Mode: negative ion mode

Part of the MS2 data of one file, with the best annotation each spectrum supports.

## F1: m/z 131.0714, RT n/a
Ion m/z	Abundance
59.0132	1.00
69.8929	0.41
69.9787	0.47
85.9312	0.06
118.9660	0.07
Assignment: Ion C6H11O3-, likely [M-H]- of C6H12O3; structure open. (p = 0.94).
Chance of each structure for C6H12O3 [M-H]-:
0.17 3-Hydroxyhexanoic acid, CCCC(O)CC(=O)O
0.07 hex-1-ene-1,2,3-triol, CCCC(O)C(O)=CO
0.06 3-hydroxy-3-methylpentanoic acid, CCC(C)(O)CC(=O)O
0.04 CC(C)C(O)CC(=O)O
0.66 not listed

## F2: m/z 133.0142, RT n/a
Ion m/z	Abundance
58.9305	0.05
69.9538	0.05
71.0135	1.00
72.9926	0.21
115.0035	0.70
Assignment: The ion is C4H5O5-. (p = 1.00)

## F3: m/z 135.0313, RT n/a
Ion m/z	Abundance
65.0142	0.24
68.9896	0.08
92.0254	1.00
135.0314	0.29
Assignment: Ion C5H3N4O-, likely [M-H]- of C5H4N4O; structure open. (p = 0.99).
Chance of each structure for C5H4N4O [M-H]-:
0.30 Hypoxanthine, Oc1ncnc2nc[nH]c12
0.70 not listed

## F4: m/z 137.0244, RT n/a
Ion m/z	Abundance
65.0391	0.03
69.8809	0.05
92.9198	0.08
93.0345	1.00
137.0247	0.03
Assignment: Ion C7H5O3-, likely [M-H]- of C7H6O3; structure open. (p = 0.98).
Chance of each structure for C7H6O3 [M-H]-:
0.49 Salicylic acid, O=C(O)c1ccccc1O
0.18 4-Hydroxybenzoic acid, O=C(O)c1ccc(O)cc1
0.33 not listed

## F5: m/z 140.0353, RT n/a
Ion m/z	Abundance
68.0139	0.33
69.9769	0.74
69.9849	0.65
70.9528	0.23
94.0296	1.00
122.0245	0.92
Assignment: The ion is C6H6NO3-. (p = 0.99)

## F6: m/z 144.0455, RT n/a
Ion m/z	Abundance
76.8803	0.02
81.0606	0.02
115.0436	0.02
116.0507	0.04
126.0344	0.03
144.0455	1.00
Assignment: Ion C9H6NO-, likely [M-H]- of C9H7NO; structure open. (p = 0.98).
Chance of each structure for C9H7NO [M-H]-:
0.41 Indole-3-carboxaldehyde, O=Cc1c[nH]c2ccccc12
0.05 Indole-4-carboxaldehyde, O=Cc1cccc2[nH]ccc12
0.54 not listed

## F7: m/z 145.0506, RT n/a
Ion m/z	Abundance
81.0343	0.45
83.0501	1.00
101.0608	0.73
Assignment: The ion is C6H9O4-. Likely class: Fatty Acyls. (p = 1.00)

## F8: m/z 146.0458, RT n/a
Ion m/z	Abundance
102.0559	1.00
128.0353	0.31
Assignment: Ion C5H8NO4-, likely [M-H]- of C5H9NO4; structure open. (p = 0.97).
Chance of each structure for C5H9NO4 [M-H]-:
0.22 glutamic acid, NC(CCC(=O)O)C(=O)O
0.04 3-Aminopentanedioic acid, NC(CC(=O)O)CC(=O)O
0.03 threo-beta-Methylaspartic acid, CC(C(=O)O)C(N)C(=O)O
0.71 not listed

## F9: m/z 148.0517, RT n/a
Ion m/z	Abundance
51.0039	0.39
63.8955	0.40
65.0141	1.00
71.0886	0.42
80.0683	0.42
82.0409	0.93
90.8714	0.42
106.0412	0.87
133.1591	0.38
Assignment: Ion C7H6N3O-, likely [M-H]- of C7H7N3O; structure open. (p = 0.93).
Chance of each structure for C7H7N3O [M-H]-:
0.12 1-(5H-imidazo[1,2-b]pyrazol-6-yl)ethanone, CC(=O)c1cc2nccn2[nH]1
0.04 7-methyl-8H-imidazo[1,2-a]pyrimidin-5-one, Cc1cc(=O)n2ccnc2[nH]1
0.04 5-methyl-3H-[1,2,4]triazolo[1,5-a]pyridin-7-one, Cc1cc(=O)cc2nc[nH]n12
0.80 not listed

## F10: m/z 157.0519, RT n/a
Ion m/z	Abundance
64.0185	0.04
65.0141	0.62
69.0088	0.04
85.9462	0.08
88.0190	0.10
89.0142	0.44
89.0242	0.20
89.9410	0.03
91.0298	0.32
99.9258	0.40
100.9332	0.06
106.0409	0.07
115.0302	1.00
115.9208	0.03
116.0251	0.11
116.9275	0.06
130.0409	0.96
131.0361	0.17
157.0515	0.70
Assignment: Ion C8H5N4-, likely [M-H]- of C8H6N4; structure open. (p = 0.83)

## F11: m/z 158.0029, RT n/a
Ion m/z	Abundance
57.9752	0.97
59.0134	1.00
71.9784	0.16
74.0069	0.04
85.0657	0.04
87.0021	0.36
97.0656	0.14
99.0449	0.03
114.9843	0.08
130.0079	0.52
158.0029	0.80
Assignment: Ion C4H4N3O2S-, likely [M-H]- of C4H5N3O2S; structure open. (p = 0.86)

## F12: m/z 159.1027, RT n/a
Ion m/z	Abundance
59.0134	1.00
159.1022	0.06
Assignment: The ion is C8H15O3-. (p = 1.00)
